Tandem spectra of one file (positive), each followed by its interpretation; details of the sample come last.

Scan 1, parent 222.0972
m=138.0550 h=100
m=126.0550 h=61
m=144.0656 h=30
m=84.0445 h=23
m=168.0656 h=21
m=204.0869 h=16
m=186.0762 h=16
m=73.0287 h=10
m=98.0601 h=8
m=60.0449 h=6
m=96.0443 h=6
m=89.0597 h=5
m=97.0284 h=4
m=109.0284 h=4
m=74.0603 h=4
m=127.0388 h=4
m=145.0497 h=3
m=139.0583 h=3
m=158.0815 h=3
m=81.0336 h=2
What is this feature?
[M+H]+ of N-acetylglucosamine (C8H15NO6); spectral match. N(=C(C)O)C1C(O)OC(CO)C(O)C1O The isomer N-Acetyl-D-Mannosamine (CC(=O)NC(C=O)C(O)C(O)C(O)CO) fits about as well. (Organic oxygen compounds / Organooxygen compounds). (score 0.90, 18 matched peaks). RT = 20 s.
Peak formulas, by exact mass: 60.0449 C2H6NO+; 81.0336 C5H5O+; 84.0445 C4H6NO+; 96.0443 C5H6NO+; 97.0284 C5H5O2+; 98.0601 C5H8NO+; 109.0284 C6H5O2+; 126.0550 C6H8NO2+ (C2H8O4 lost); 127.0388 C6H7O3+ (C2H9NO3 lost); 138.0550 C7H8NO2+ (CH8O4 lost); 144.0656 C6H10NO3+ (C2H6O3 lost); 168.0656 C8H10NO3+ (3 H2O lost); 186.0762 C8H12NO4+ (2 H2O lost); 204.0869 C8H14NO5+ (H2O lost)

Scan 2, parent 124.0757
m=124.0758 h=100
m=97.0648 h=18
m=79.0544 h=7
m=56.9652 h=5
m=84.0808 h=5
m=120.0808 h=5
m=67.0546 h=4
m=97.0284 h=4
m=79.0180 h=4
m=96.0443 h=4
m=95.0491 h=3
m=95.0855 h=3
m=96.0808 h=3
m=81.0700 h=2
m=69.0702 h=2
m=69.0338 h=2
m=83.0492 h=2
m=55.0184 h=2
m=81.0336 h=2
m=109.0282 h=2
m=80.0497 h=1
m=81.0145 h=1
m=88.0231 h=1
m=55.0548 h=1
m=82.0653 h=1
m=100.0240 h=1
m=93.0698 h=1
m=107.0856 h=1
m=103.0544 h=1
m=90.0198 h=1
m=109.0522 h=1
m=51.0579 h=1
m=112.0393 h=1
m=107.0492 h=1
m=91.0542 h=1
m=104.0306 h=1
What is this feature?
The ion is C7H10NO+. RT = 26 s.
Peak formulas, by exact mass: 55.0184 C3H3O+ (C4H7N lost); 55.0548 C4H7+ (C3H3NO lost); 67.0546 C5H7+ (C2H3NO lost); 69.0338 C4H5O+ (C3H5N lost); 69.0702 C5H9+ (C2HNO lost); 79.0180 C5H3O+ (C2H7N lost); 79.0544 C6H7+ (CH3NO lost); 80.0497 C5H6N+ (C2H4O lost); 81.0336 C5H5O+ (C2H5N lost); 81.0700 C6H9+ (HNCO lost); 82.0653 C5H8N+ (C2H2O lost); 83.0492 C5H7O+ (C2H3N lost); 95.0491 C6H7O+ (CH3N lost); 96.0443 C5H6NO+ (C2H4 lost); 96.0808 C6H10N+ (CO lost); 97.0648 C6H9O+ (HCN lost); 107.0492 C7H7O+ (NH3 lost); 124.0758 precursor

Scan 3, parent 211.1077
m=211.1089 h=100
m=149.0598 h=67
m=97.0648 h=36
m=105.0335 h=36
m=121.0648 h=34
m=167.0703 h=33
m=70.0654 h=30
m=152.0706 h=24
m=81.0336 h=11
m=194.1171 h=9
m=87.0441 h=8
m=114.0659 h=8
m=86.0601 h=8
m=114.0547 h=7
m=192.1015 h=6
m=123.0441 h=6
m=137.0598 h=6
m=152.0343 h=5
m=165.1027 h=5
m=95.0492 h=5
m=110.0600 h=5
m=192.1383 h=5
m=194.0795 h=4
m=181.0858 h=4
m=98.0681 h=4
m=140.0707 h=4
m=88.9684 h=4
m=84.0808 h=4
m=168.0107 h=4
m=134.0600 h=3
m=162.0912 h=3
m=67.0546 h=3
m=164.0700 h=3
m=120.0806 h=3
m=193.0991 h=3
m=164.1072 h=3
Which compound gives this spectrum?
The ion is C10H15N2O3+. RT = 27 s.
Peak formulas, by exact mass: 67.0546 C5H7+; 70.0654 C4H8N+; 81.0336 C5H5O+; 84.0808 C5H10N+; 86.0601 C4H8NO+; 87.0441 C4H7O2+; 95.0492 C6H7O+; 97.0648 C6H9O+; 105.0335 C7H5O+; 110.0600 C6H8NO+; 114.0547 C5H8NO2+ (C5H7NO lost); 120.0806 C8H10N+ (C2H5NO3 lost); 121.0648 C8H9O+ (C2H6N2O2 lost); 123.0441 C7H7O2+ (C3H8N2O lost); 134.0600 C8H8NO+ (C2H7NO2 lost); 137.0598 C8H9O2+ (C2H6N2O lost); 140.0707 C7H10NO2+ (C3H5NO lost); 149.0598 C9H9O2+ (CH6N2O lost); 152.0343 C7H6NO3+ (C3H9N lost); 152.0706 C8H10NO2+ (C2H5NO lost); 164.0700 C9H10NO2+ (CH5NO lost); 165.1027 C9H13N2O+ (CH2O2 lost); 167.0703 C9H11O3+ (CH4N2 lost); 211.1089 precursor

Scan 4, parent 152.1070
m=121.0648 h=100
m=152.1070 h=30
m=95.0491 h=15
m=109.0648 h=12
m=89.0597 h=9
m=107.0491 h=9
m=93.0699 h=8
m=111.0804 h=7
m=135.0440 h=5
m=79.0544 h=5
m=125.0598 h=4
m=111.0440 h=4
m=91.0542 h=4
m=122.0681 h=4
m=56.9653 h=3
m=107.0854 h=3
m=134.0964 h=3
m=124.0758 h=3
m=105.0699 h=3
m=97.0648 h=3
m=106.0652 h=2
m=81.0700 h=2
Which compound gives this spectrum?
The ion is C9H14NO+. RT = 28 s.
Peak formulas, by exact mass: 79.0544 C6H7+ (C3H7NO lost); 93.0699 C7H9+ (C2H5NO lost); 95.0491 C6H7O+ (C3H7N lost); 107.0491 C7H7O+ (C2H7N lost); 109.0648 C7H9O+ (C2H5N lost); 111.0804 C7H11O+ (C2H3N lost); 121.0648 C8H9O+ (CH5N lost); 152.1070 precursor

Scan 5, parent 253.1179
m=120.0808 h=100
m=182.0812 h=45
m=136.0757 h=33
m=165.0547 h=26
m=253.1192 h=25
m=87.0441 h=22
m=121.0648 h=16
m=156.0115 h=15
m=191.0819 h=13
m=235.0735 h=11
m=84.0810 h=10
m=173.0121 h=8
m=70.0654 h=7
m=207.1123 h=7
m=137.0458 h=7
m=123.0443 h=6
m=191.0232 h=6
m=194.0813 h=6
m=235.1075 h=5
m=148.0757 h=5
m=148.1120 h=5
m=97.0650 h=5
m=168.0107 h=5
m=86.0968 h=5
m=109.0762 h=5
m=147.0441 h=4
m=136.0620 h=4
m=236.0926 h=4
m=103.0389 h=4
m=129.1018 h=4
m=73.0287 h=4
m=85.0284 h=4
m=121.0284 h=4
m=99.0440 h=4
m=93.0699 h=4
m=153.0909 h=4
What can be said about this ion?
Ion C12H17N2O4+, likely [M+H]+ of C12H16N2O4; structure open. RT = 28 s.
Peak formulas, by exact mass: 70.0654 C4H8N+; 84.0810 C5H10N+; 86.0968 C5H12N+; 87.0441 C4H7O2+; 97.0650 C6H9O+; 103.0389 C4H7O3+; 109.0762 C6H9N2+; 120.0808 C8H10N+; 121.0648 C8H9O+; 123.0443 C7H7O2+; 129.1018 C6H13N2O+; 136.0757 C8H10NO+; 147.0441 C9H7O2+; 148.0757 C9H10NO+; 148.1120 C10H14N+; 165.0547 C9H9O3+ (C3H8N2O lost); 182.0812 C9H12NO3+ (C3H5NO lost); 191.0819 C10H11N2O2+ (C2H6O2 lost); 194.0813 C10H12NO3+ (C2H5NO lost); 207.1123 C11H15N2O2+ (CH2O2 lost); 235.1075 C12H15N2O3+ (H2O lost); 236.0926 C12H14NO4+ (NH3 lost); 253.1192 precursor
Possible structures for C12H16N2O4 [M+H]+ (probability): CC(N)C(=O)NC(Cc1ccc(O)cc1)C(=O)O (0.21); H-Beta-Ala-Tyr-OH, NCCC(=O)NC(Cc1ccc(O)cc1)C(=O)O (0.15); not listed (0.64)

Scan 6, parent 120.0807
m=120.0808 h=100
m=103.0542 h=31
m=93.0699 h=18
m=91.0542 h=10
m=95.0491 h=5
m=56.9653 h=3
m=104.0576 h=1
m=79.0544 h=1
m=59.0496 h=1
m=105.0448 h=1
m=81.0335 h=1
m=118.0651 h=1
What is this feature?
The ion is C8H10N+. Possibly an in-source product of scan 5. RT = 28 s.
Peak formulas, by exact mass: 91.0542 C7H7+ (CH3N lost); 93.0699 C7H9+ (HCN lost); 103.0542 C8H7+ (NH3 lost); 120.0808 precursor

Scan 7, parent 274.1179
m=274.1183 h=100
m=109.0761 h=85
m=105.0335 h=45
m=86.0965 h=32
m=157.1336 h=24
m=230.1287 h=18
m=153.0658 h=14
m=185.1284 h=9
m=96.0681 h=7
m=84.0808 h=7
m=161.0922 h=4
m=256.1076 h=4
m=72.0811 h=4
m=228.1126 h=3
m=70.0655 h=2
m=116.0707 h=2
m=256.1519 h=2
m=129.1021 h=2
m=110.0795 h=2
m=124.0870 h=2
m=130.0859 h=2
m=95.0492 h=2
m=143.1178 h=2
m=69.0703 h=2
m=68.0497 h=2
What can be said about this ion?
Ion C14H16N3O3+, likely [M+H]+ of C14H15N3O3; structure open. Class: Benzene and substituted derivatives. RT = 33 s.
Peak formulas, by exact mass: 72.0811 C4H10N+; 84.0808 C5H10N+; 105.0335 C7H5O+; 109.0761 C6H9N2+; 153.0658 C7H9N2O2+; 230.1287 C13H16N3O+ (CO2 lost); 256.1076 C14H14N3O2+ (H2O lost); 274.1183 precursor
Possible structures for C14H15N3O3 [M+H]+ (probability): Cn1cncc1CC(NC(=O)c1ccccc1)C(=O)O (in silico) (0.20); not listed (0.80)

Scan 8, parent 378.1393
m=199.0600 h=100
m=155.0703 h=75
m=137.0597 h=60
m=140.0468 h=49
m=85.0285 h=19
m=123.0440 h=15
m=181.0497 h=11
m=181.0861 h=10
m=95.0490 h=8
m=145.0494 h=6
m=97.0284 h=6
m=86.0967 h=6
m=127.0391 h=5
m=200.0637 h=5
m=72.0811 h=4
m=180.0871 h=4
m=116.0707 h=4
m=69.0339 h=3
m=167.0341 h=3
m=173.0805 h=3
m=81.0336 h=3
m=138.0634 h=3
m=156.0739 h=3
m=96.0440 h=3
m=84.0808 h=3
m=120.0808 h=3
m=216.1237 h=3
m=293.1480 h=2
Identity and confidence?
The ion is C15H24NO10+. Class: Tannins. RT = 35 s.
Peak formulas, by exact mass: 85.0285 C4H5O2+; 95.0490 C6H7O+; 97.0284 C5H5O2+; 123.0440 C7H7O2+; 127.0391 C6H7O3+; 137.0597 C8H9O2+; 140.0468 C7H8O3+•; 145.0494 C6H9O4+; 155.0703 C8H11O3+; 180.0871 C6H14NO5+; 181.0497 C9H9O4+; 181.0861 C10H13O3+; 199.0600 C9H11O5+

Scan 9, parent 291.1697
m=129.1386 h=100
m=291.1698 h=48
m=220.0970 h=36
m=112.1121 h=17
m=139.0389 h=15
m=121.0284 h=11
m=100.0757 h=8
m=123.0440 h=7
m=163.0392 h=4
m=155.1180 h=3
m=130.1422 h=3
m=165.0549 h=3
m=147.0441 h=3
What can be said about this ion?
Ion C16H23N2O3+, likely [M+H]+ of C16H22N2O3; structure open. RT = 43 s.
Peak formulas, by exact mass: 100.0757 C5H10NO+; 112.1121 C7H14N+; 121.0284 C7H5O2+; 123.0440 C7H7O2+; 129.1386 C7H17N2+; 139.0389 C7H7O3+; 163.0392 C9H7O3+; 220.0970 C12H14NO3+ (C4H9N lost); 291.1698 precursor

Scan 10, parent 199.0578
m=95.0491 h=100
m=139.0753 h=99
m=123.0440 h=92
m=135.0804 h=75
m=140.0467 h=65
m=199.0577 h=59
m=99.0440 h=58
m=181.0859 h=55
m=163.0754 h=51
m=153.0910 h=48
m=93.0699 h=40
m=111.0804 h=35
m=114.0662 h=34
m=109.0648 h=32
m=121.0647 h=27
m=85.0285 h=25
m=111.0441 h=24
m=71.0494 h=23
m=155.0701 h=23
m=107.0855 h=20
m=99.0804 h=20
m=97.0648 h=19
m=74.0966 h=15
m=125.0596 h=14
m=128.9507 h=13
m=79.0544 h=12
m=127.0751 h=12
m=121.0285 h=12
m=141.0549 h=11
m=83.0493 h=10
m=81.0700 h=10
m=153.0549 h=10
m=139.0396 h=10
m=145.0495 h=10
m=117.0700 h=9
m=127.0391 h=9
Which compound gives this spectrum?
Ion C7H12NaO5+, likely [M+Na]+ of C7H12O5; structure open. This ion alone may not settle the call. RT = 44 s.
Peak formulas, by exact mass: 71.0494 C4H7O+; 79.0544 C6H7+; 81.0700 C6H9+; 83.0493 C5H7O+; 85.0285 C4H5O2+; 95.0491 C6H7O+; 97.0648 C6H9O+; 99.0440 C5H7O2+; 111.0441 C6H7O2+ (CH5NaO3 lost); 121.0285 C7H5O2+ (H7NaO3 lost); 123.0440 C7H7O2+ (H5NaO3 lost); 125.0596 C7H9O2+ (H3NaO3 lost); 127.0391 C6H7O3+ (CH5NaO2 lost); 139.0396 C7H7O3+ (H5NaO2 lost); 140.0467 C7H8O3+•; 141.0549 C7H9O3+ (H3NaO2 lost); 145.0495 C6H9O4+ (CH3NaO lost); 199.0577 precursor

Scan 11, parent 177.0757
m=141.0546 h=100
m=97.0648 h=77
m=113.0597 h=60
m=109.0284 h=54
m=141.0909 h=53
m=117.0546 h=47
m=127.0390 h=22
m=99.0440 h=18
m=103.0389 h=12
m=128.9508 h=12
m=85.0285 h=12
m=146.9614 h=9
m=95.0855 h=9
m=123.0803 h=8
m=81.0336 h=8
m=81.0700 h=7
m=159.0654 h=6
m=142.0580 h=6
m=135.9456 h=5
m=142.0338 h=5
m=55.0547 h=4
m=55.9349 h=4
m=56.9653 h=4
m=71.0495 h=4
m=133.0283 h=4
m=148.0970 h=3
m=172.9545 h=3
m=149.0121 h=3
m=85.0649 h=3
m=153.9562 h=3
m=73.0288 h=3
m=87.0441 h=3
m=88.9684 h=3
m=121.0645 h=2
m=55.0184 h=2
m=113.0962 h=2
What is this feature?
Ion C7H13O5+, likely [M+H]+ of C7H12O5; structure open. RT = 44 s.
Peak formulas, by exact mass: 55.0547 C4H7+; 81.0336 C5H5O+ (C2H8O4 lost); 81.0700 C6H9+ (CH4O5 lost); 85.0285 C4H5O2+ (C3H8O3 lost); 97.0648 C6H9O+ (CH4O4 lost); 99.0440 C5H7O2+ (C2H6O3 lost); 103.0389 C4H7O3+ (C3H6O2 lost); 109.0284 C6H5O2+ (CH8O3 lost); 113.0597 C6H9O2+ (CH2O2 + H2O lost); 117.0546 C5H9O3+ (C2H4O2 lost); 127.0390 C6H7O3+ (CH6O2 lost); 141.0546 C7H9O3+ (2 H2O lost); 159.0654 C7H11O4+ (H2O lost)
Possible structures for C7H12O5 [M+H]+ (probability): 3-Hydroxy-5-methoxy-3-methyl-5-oxopentanoic acid, COC(=O)CC(C)(O)CC(=O)O (0.32); not listed (0.68)

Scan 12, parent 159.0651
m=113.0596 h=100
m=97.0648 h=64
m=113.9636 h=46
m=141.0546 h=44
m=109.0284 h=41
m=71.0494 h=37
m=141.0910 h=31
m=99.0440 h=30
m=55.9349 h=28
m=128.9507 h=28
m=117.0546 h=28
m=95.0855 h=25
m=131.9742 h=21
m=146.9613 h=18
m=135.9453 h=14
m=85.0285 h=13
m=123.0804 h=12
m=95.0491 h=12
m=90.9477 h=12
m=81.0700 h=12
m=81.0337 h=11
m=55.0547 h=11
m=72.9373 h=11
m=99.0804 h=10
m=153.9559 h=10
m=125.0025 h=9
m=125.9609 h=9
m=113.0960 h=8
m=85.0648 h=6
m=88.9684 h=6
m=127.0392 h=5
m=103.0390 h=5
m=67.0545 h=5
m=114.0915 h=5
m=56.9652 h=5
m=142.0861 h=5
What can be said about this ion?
Ion C7H11O4+, likely [M+H]+ of C7H10O4; structure open. RT = 44 s.
Peak formulas, by exact mass: 55.0547 C4H7+; 67.0545 C5H7+ (C2H4O4 lost); 71.0494 C4H7O+ (C3H4O3 lost); 81.0337 C5H5O+ (C2H6O3 lost); 81.0700 C6H9+ (CH2O4 lost); 85.0285 C4H5O2+ (C3H6O2 lost); 85.0648 C5H9O+ (C2H2O3 lost); 95.0491 C6H7O+ (CH2O2 + H2O lost); 97.0648 C6H9O+ (CH2O3 lost); 99.0440 C5H7O2+ (C2H4O2 lost); 103.0390 C4H7O3+ (C3H4O lost); 109.0284 C6H5O2+ (CH6O2 lost); 113.0596 C6H9O2+ (CH2O2 lost); 117.0546 C5H9O3+ (C2H2O lost); 127.0392 C6H7O3+ (CH4O lost); 141.0546 C7H9O3+ (H2O lost)

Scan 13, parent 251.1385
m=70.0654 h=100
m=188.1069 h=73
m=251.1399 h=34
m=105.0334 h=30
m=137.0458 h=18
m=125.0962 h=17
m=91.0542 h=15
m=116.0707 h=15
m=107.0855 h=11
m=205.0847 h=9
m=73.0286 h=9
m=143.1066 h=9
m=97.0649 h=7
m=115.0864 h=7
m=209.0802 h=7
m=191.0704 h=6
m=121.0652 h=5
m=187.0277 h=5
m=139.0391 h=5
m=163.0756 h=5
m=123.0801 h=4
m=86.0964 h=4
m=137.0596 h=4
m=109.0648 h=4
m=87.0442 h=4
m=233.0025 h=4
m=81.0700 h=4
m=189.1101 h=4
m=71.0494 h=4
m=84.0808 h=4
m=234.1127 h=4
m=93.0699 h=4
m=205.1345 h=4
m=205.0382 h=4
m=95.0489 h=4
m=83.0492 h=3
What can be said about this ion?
Ion C13H19N2O3+, likely [M+H]+ of C13H18N2O3; structure open. Class: Carboxylic acids and derivatives. RT = 55 s.
Peak formulas, by exact mass: 70.0654 C4H8N+; 73.0286 C3H5O2+; 86.0964 C5H12N+; 87.0442 C4H7O2+; 91.0542 C7H7+; 97.0649 C6H9O+; 105.0334 C7H5O+; 107.0855 C8H11+; 109.0648 C7H9O+; 115.0864 C5H11N2O+; 116.0707 C5H10NO2+; 121.0652 C8H9O+; 123.0801 C8H11O+; 125.0962 C8H13O+; 137.0596 C8H9O2+; 139.0391 C7H7O3+; 143.1066 C8H15O2+; 163.0756 C10H11O2+ (C3H8N2O lost); 188.1069 C12H14NO+ (CH5NO2 lost); 191.0704 C11H11O3+ (C2H8N2 lost); 251.1399 precursor
Possible structures for C13H18N2O3 [M+H]+ (probability): 2-amino-5-[(2-phenylacetyl)amino]pentanoic acid, NC(CCCNC(=O)Cc1ccccc1)C(=O)O (in silico) (0.14); 2-amino-6-(phenylformamido)hexanoic acid, NC(CCCCNC(=O)c1ccccc1)C(=O)O (0.13); not listed (0.73)

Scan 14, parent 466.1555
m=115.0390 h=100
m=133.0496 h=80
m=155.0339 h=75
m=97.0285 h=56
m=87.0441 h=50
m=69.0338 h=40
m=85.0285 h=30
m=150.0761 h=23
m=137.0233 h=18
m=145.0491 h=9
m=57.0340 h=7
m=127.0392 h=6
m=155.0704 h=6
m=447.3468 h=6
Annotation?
The ion is C18H28NO13+. RT = 56 s.
Peak formulas, by exact mass: 57.0340 C3H5O+; 69.0338 C4H5O+; 85.0285 C4H5O2+; 87.0441 C4H7O2+; 97.0285 C5H5O2+; 115.0390 C5H7O3+; 127.0392 C6H7O3+; 133.0496 C5H9O4+; 137.0233 C7H5O3+; 145.0491 C6H9O4+; 150.0761 C5H12NO4+; 155.0339 C7H7O4+; 155.0704 C8H11O3+

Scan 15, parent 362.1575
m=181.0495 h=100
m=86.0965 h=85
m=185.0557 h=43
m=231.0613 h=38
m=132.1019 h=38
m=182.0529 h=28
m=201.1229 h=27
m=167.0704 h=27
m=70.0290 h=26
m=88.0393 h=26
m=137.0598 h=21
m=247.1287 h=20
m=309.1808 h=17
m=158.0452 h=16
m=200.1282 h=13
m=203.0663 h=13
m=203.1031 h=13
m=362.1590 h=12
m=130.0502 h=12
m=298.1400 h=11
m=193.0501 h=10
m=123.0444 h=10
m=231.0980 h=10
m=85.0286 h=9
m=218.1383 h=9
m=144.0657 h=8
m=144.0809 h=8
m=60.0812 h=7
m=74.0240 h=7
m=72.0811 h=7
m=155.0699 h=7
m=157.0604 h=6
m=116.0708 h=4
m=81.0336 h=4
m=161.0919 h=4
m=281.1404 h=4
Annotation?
Ion C14H24N3O8+, likely [M+H]+ of C14H23N3O8; structure open. RT = 69 s.
Peak formulas, by exact mass: 60.0812 C3H10N+; 70.0290 C3H4NO+; 72.0811 C4H10N+; 74.0240 C2H4NO2+; 85.0286 C4H5O2+; 86.0965 C5H12N+; 88.0393 C3H6NO2+; 116.0708 C5H10NO2+; 123.0444 C7H7O2+; 130.0502 C5H8NO3+; 132.1019 C6H14NO2+; 137.0598 C8H9O2+; 144.0657 C6H10NO3+; 144.0809 C10H10N+; 155.0699 C8H11O3+; 157.0604 C6H9N2O3+; 158.0452 C6H8NO4+; 167.0704 C9H11O3+; 181.0495 C9H9O4+; 185.0557 C7H9N2O4+; 193.0501 C10H9O4+; 200.1282 C10H18NO3+; 201.1229 C9H17N2O3+; 203.0663 C7H11N2O5+; 203.1031 C8H15N2O4+; 218.1383 C10H20NO4+; 231.0613 C8H11N2O6+; 231.0980 C9H15N2O5+; 247.1287 C10H19N2O5+; 298.1400 C13H20N3O5+ (CH2O2 + H2O lost); 362.1590 precursor
Possible structures for C14H23N3O8 [M+H]+ (probability): Asp-Asp-Leu, CC(C)CC(NC(=O)C(CC(=O)O)NC(=O)C(N)CC(=O)O)C(=O)O (0.08); Asp-Asp-Ile, CCC(C)C(NC(=O)C(CC(=O)O)NC(=O)C(N)CC(=O)O)C(=O)O (0.07); not listed (0.85)

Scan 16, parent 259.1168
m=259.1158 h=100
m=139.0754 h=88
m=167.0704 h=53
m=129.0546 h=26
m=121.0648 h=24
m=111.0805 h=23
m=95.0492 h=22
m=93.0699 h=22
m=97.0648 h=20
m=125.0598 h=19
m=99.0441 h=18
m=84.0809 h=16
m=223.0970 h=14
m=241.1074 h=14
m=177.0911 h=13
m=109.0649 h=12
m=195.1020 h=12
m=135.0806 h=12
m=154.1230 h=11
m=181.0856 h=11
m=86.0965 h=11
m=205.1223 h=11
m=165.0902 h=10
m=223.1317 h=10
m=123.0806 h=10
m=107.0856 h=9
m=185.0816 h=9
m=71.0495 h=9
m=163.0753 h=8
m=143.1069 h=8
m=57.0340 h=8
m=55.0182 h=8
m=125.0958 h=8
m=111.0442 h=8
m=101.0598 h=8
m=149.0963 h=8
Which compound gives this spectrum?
Unknown. RT = 83 s

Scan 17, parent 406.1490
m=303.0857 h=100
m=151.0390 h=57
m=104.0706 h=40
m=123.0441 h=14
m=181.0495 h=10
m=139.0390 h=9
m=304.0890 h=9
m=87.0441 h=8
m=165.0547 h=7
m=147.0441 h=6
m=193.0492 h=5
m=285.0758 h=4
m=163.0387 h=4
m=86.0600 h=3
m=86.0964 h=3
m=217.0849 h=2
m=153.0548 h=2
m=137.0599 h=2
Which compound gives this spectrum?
Ion C20H24NO8+, likely [M+H]+ of C20H23NO8; structure open. Class: Flavonoids. RT = 87 s.
Peak formulas, by exact mass: 87.0441 C4H7O2+; 104.0706 C4H10NO2+; 123.0441 C7H7O2+; 139.0390 C7H7O3+; 147.0441 C9H7O2+; 151.0390 C8H7O3+; 163.0387 C9H7O3+; 165.0547 C9H9O3+; 181.0495 C9H9O4+; 193.0492 C10H9O4+; 285.0758 C16H13O5+; 303.0857 C16H15O6+
Possible structures for C20H23NO8 [M+H]+ (probability): O=C(O)CCCNCc1c(O)cc(O)c2c1OC(c1ccc(O)c(O)c1)C(O)C2 (in silico) (0.20); not listed (0.80)

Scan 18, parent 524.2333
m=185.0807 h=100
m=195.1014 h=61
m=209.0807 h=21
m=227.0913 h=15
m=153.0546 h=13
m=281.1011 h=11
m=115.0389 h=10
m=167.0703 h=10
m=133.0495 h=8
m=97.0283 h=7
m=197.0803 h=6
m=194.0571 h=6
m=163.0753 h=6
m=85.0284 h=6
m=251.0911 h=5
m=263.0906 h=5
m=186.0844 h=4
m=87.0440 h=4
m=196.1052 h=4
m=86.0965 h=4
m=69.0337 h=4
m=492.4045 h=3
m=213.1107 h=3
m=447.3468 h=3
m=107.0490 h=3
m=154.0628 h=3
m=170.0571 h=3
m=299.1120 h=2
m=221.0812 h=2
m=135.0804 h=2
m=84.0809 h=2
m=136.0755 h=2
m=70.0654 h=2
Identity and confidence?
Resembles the [M+NH4]+ spectrum of 2-[(3,4,5-trihydroxyoxan-2-yl)oxymethyl]-6-(3,4,5-trimethoxyphenoxy)oxane-3,4,5-triol (COc1cc(OC2OC(COC3OCC(O)C(O)C3O)C(O)C(O)C2O)cc(OC)c1OC, m/z 496.2025); the precursor differs by +C2H4. Formula C22H34O13, [M+NH4]+. Treat the relationship as a lead only. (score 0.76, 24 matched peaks). RT = 99 s.
Peak formulas, by exact mass: 69.0337 C4H5O+; 85.0284 C4H5O2+; 87.0440 C4H7O2+; 97.0283 C5H5O2+; 115.0389 C5H7O3+; 133.0495 C5H9O4+; 153.0546 C8H9O3+; 167.0703 C9H11O3+; 185.0807 C9H13O4+; 195.1014 C11H15O3+; 197.0803 C10H13O4+; 209.0807 C11H13O4+; 221.0812 C12H13O4+; 227.0913 C11H15O5+; 251.0911 C13H15O5+; 263.0906 C14H15O5+; 281.1011 C14H17O6+; 299.1120 C14H19O7+

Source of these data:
Source given for the study: environmental samples
Mass spectrometer: Q Exactive
Preparation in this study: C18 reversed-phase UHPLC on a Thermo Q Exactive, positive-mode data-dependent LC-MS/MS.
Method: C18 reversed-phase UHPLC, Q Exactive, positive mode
Dataset: EMP 500 Metabolomics
